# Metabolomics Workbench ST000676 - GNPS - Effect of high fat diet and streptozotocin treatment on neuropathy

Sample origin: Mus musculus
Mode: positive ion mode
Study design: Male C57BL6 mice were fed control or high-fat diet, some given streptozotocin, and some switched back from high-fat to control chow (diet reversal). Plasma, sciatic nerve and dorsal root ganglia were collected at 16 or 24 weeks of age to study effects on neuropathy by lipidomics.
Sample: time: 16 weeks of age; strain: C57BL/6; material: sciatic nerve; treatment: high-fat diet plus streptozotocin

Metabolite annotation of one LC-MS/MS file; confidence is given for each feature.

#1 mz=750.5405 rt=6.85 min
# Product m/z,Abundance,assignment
750.541,994,precursor
748.146,40,
732.531,98,C43H75NO6P+ loss of H2O
609.523,630,C41H69O3+
484.282,163,C25H43NO6P+
464.312,53,C23H47NO6P+
390.277,897,
387.290,178,C25H39O3+
364.261,72,
361.274,999,C23H37O3+
305.284,39,
292.300,60,C20H38N+
269.227,62,C20H29+
203.180,70,C15H23+
Annotation?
Likely formula C43H76NO7P ([M+H]+, ion C43H77NO7P+).

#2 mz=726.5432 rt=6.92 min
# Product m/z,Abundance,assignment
726.539,733,precursor
724.222,52,
708.530,147,C41H75NO6P+ loss of H2O
585.521,871,C39H69O3+
462.296,273,C23H45NO6P+
460.281,52,C23H43NO6P+
390.276,336,C20H41NO4P+
388.259,999,C20H39NO4P+
339.288,956,C21H39O3+
337.273,510,C21H37O3+
308.294,54,C20H38NO+
303.268,42,C21H35O+
290.284,59,C20H36N+
265.253,60,C18H33O+
Annotation?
Likely formula C41H76NO7P ([M+H]+, ion C41H77NO7P+). Likely class: Glycerophospholipids.

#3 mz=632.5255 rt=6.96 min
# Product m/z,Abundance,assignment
632.520,999,precursor
615.536,22,
615.495,571,C39H67O5+ loss of NH3
597.489,605,C39H65O4+ loss of H2O + NH3
545.423,35,
339.277,22,
337.271,578,C21H37O3+
335.256,425,C21H35O3+
333.229,38,
308.297,47,
261.223,76,
175.145,20,
123.116,20,
Which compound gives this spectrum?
Level 3: DG 18:2_18:3 | C39H66O5 | [M+NH4]+.

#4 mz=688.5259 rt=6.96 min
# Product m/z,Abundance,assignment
688.526,999,precursor
670.507,12,
547.510,174,C36H67O3+
436.279,10,
390.276,74,C20H41NO4P+
378.277,53,
376.261,60,
364.259,123,C18H39NO4P+
339.287,18,C21H39O3+
325.273,230,C20H37O3+
313.273,107,C19H37O3+
311.257,121,C19H35O3+
299.257,122,C18H35O3+
279.266,11,C19H35O+
Identity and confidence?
Likely formula C38H74NO7P ([M+H]+, ion C38H75NO7P+). Likely class: Glycerophospholipids.

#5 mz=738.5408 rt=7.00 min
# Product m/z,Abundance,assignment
738.544,999,precursor
720.529,10,
597.522,90,C40H69O3+
484.285,28,
378.277,140,
361.273,253,C23H37O3+
293.279,11,
280.297,12,
269.226,11,C20H29+
262.253,11,C18H32N+
203.180,10,
Identity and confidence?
Likely formula C42H76NO7P ([M+H]+, ion C42H77NO7P+). Likely class: Glycerophospholipids.

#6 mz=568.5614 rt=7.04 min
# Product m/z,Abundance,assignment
568.564,999,precursor
550.553,851,C36H72NO2+ loss of H2O
532.547,59,C36H70NO+ loss of 2 H2O
302.304,34,C18H40NO2+
284.294,186,C18H38NO+
266.281,63,
Best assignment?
Lipid Cer 36:0;O2 (C36H73NO3, [M+H]+), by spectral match. Belongs to ceramide.

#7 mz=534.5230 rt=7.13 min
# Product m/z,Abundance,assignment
534.523,999,precursor
516.509,112,
504.514,31,C34H66NO+ loss of CH2O
282.278,119,C18H36NO+
264.268,765,C18H34N+
252.266,77,
Best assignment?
Ion formula C35H68NO2+; adduct and structure open.

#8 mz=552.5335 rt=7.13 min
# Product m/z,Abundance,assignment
552.532,294,precursor
534.522,999,C35H68NO2+ loss of H2O
516.512,225,C35H66NO+ loss of 2 H2O
504.512,78,C34H66NO+ loss of CH4O2
282.279,211,C18H36NO+
270.278,32,
264.268,965,C18H34N+
252.268,144,C17H34N+
Which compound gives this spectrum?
Cer 18:1;O2/17:0, C35H69NO3, [M+H]+; ceramide by its class-specific fragments.

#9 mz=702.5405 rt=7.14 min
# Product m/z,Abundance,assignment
702.541,881,precursor
684.528,87,C39H75NO6P+ loss of H2O
561.524,563,C37H69O3+
462.297,105,C23H45NO6P+
436.281,46,C21H43NO6P+
390.277,353,C20H41NO4P+
364.261,662,
339.289,999,C21H39O3+
313.273,537,C19H37O3+
311.256,41,C19H35O3+
279.268,63,C19H35O+
266.284,51,C18H36N+
Annotation?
Likely formula C39H76NO7P ([M+H]+, ion C39H77NO7P+). Likely class: Glycerophospholipids.

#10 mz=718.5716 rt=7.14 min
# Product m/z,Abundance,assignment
718.569,999,precursor
603.533,15,C39H71O4+
577.518,356,C37H69O4+
184.073,252,C5H15NO4P+
Identity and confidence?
Lipid: PC O-32:1 (C40H80NO7P, [M+H]+).

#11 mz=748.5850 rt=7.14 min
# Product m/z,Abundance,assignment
748.585,999,precursor
607.551,10,
569.513,33,C35H69O5+
551.503,112,C35H67O4+
341.305,14,C21H41O3+
313.272,70,C19H37O3+
285.242,15,C17H33O3+
185.075,10,
184.073,237,C5H15NO4P+
Best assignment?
PC 33:0, C41H82NO8P, [M+H]+; phosphatidylcholine by its class-specific fragments.

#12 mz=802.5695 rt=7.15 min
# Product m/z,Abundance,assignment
802.574,999,precursor
784.572,11,
744.579,123,
661.553,110,C45H73O3+
577.517,8,
536.314,24,C29H47NO6P+
522.351,13,
415.323,10,
413.305,272,C27H41O3+
390.276,135,
184.072,22,C5H15NO4P+
Best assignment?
Ion formula C47H81NO7P+; adduct and structure open. Likely class: Glycerophospholipids.

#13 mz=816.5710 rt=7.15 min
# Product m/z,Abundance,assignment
799.646,198,
781.649,88,
781.622,54,
758.575,116,
675.517,53,C41H71O7+
654.604,109,C40H80NO5+
637.592,141,
636.598,80,
631.564,999,C41H75O4+
619.574,76,
601.569,50,C37H78O3P+
185.073,34,
184.074,261,
59.062,36,
What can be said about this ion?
Fragments are those of a phosphatidylserine. Mass fits PS 38:2, C44H82NO10P, as [M+H]+.

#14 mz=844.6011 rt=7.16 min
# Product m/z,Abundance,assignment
844.607,639,precursor
786.601,190,C44H85NO8P+ loss of C2H2O2
659.596,999,C43H79O4+
Identity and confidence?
Likely formula C46H86NO10P ([M+H]+, ion C46H87NO10P+). Likely class: Glycerophospholipids.

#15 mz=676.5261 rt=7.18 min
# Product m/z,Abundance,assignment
676.526,999,precursor
658.514,22,C37H73NO6P+ loss of H2O
535.509,159,C35H67O3+
408.247,24,
392.291,208,C20H43NO4P+
364.261,87,C18H39NO4P+
313.273,178,C19H37O3+
307.302,19,
294.316,15,C20H40N+
285.242,341,C17H33O3+
279.270,12,
Which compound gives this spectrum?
Likely formula C37H74NO7P ([M+H]+, ion C37H75NO7P+). Likely class: Glycerophospholipids.

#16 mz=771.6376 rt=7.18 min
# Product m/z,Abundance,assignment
754.611,43,C44H85NO6P+ loss of NH3
630.552,999,
629.548,81,
185.076,85,
184.072,826,C5H15NO4P+
What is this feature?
Level 3: SM 39:2;O2 | C44H87N2O6P | [M+H]+.

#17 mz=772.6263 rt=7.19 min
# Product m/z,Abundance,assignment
772.625,359,precursor
754.616,999,C44H84NO8+ loss of H2O
610.575,87,C38H76NO4+
592.564,626,C38H74NO3+
576.569,76,C38H74NO2+
574.554,481,C38H72NO2+
562.555,110,C37H72NO2+
328.320,30,
264.268,197,C18H34N+
252.267,44,C17H34N+
Identity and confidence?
Lipid HexCer 38:1;O3 (C44H85NO9, [M+H]+); chains and positions are not fixed.

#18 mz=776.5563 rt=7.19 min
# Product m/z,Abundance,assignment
774.103,41,
758.548,63,C45H77NO6P+ loss of H2O
635.538,410,C43H71O3+
597.534,41,C37H74O3P+
579.524,108,
578.521,46,
508.281,109,C27H43NO6P+
392.291,680,C20H43NO4P+
385.272,999,
340.292,38,
307.298,60,C21H39O+
294.314,46,C20H40N+
185.076,86,
184.073,284,C5H15NO4P+
Best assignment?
Ion formula C45H79NO7P+; adduct and structure open. Likely class: Glycerophospholipids.

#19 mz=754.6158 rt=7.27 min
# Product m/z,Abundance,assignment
754.609,999,precursor
613.553,211,C41H73O3+
592.562,79,C38H74NO3+
576.569,36,C38H74NO2+
574.555,213,C38H72NO2+
562.553,29,C37H72NO2+
393.298,16,C24H41O4+
392.289,10,
390.306,11,
363.281,16,
362.276,23,
361.274,13,C23H37O3+
264.268,101,C18H34N+
252.268,14,C17H34N+
Which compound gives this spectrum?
Head-group and chain ions give hexosylceramide: HexCer 18:1;O2/20:1, C44H83NO8, [M+H]+.

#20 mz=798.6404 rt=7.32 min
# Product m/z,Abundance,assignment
798.641,558,precursor
780.634,999,C46H86NO8+ loss of H2O
636.589,91,C40H78NO4+
618.580,405,C40H76NO3+
602.588,37,
600.570,315,C40H74NO2+
588.568,57,C39H74NO2+
264.268,36,
262.252,91,C18H32N+
Annotation?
Likely formula C46H87NO9 ([M+H]+, ion C46H88NO9+). Likely class: Sphingolipids.

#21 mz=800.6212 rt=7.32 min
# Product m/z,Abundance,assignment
800.618,999,precursor
782.636,193,
638.601,31,C44H78O2+•
621.544,81,C39H73O5+
620.588,56,C44H76O+•
619.584,15,
603.529,256,
602.580,36,C44H74+•
601.571,16,C44H73+
341.305,137,C21H41O3+
339.291,23,
337.273,97,C21H37O3+
263.245,16,
184.073,113,
Identity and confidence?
Fragments are those of a monogalactosyldiacylglycerol. Mass fits MGDG 18:0_18:2, C45H82O10, as [M+NH4]+. Chain lengths come from the fragments; sn-positions and double-bond positions are open.

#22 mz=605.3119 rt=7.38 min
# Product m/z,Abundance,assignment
605.315,999,precursor
549.249,25,
493.188,16,
399.150,7,
361.094,11,
343.083,15,
335.176,103,C19H28O3P+
297.124,17,
279.113,140,
271.206,50,C19H27O+
243.173,10,C17H23O+
241.061,12,
223.051,38,C11H12O3P+
215.144,20,
Best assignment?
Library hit: Bis (2,4-di-tert-butylphenyl) pentaerythritol diphosphite; C33H50O6P2; [M+H]+; CC(C)(C)c1ccc(OP2OCC3(CO2)COP(Oc2ccc(C(C)(C)C)cc2C(C)(C)C)OC3)c(C(C)(C)C)c1.

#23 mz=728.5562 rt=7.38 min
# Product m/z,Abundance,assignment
728.555,682,precursor
726.236,49,
710.545,150,C41H77NO6P+ loss of H2O
587.536,789,C39H71O3+
464.312,72,C23H47NO6P+
462.296,234,C23H45NO6P+
392.291,115,C20H43NO4P+
390.274,999,C20H41NO4P+
339.287,929,C21H39O3+
337.273,205,C21H37O3+
308.293,44,C20H38NO+
305.283,90,C21H37O+
292.299,90,C20H38N+
265.252,68,C18H33O+
What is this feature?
Likely formula C41H78NO7P ([M+H]+, ion C41H79NO7P+). Likely class: Glycerophospholipids.

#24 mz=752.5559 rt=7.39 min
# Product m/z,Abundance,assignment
752.556,999,precursor
734.544,50,C43H77NO6P+ loss of H2O
611.538,304,C41H71O3+
484.281,80,C25H43NO6P+
466.327,23,
392.292,521,
361.273,697,C23H37O3+
307.299,36,C21H39O+
294.315,33,C20H40N+
269.226,30,C20H29+
203.179,33,C15H23+
What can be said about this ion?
Lipid PE O-38:5 (C43H78NO7P, [M+H]+); chains and positions are not fixed.

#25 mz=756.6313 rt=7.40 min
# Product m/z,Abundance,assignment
756.632,309,precursor
738.622,999,C44H84NO7+ loss of H2O
594.581,98,C38H76NO3+
576.570,593,C38H74NO2+
560.576,36,
558.560,194,C38H72NO+
546.560,33,
282.279,42,C18H36NO+
264.268,249,C18H34N+
252.268,31,
What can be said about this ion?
Likely formula C44H85NO8 ([M+H]+, ion C44H86NO8+).

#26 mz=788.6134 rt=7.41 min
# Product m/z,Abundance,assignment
788.613,999,precursor
786.102,57,
605.548,8,C39H73O4+
524.370,21,C26H55NO7P+
504.344,8,C26H51NO6P+
185.169,11,
185.066,11,
184.962,12,
184.857,15,
184.073,196,C5H15NO4P+
125.000,18,C2H6O4P+
86.098,9,
What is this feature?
Lipid: PC 36:1 (C44H86NO8P, [M+H]+).

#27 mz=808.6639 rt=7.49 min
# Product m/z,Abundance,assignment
808.662,251,precursor
790.651,999,C48H88NO7+ loss of H2O
646.611,115,C42H80NO3+
628.599,598,C42H78NO2+
612.605,43,C42H78NO+
610.589,232,C42H76NO+
598.589,36,
282.279,36,
264.268,169,C18H34N+
262.253,50,C18H32N+
Best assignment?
Likely formula C48H89NO8 ([M+H]+, ion C48H90NO8+). Likely class: Sphingolipids.

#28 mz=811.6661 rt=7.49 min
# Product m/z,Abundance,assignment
811.664,999,precursor
809.070,28,
793.661,163,C47H90N2O5P+ loss of H2O
752.522,18,
631.610,35,C41H79N2O2+
630.604,16,
184.073,389,C5H15NO4P+
125.000,14,
What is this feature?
SM 42:3;O2, C47H91N2O6P, [M+H]+; sphingomyelin by its class-specific fragments.

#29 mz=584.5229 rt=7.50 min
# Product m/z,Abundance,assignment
584.523,305,precursor
567.493,62,
549.486,999,C35H65O4+ loss of H2O + NH3
339.289,78,C21H39O3+
313.273,320,C19H37O3+
311.258,278,C19H35O3+
285.239,67,
Identity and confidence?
Level 3: DG 16:0_16:1 | C35H66O5 | [M+NH4]+. Double-bond positions are not determined.

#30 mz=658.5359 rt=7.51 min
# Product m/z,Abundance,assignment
658.537,999,precursor
641.513,238,C41H69O5+ loss of NH3
623.503,452,C41H67O4+ loss of H2O + NH3
385.272,173,C25H37O3+
313.274,966,C19H37O3+
312.285,32,
311.238,121,
293.228,79,
239.230,34,
Identity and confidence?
Level 3: DG 16:0_22:6 | C41H68O5 | [M+NH4]+. Double-bond positions are not determined.
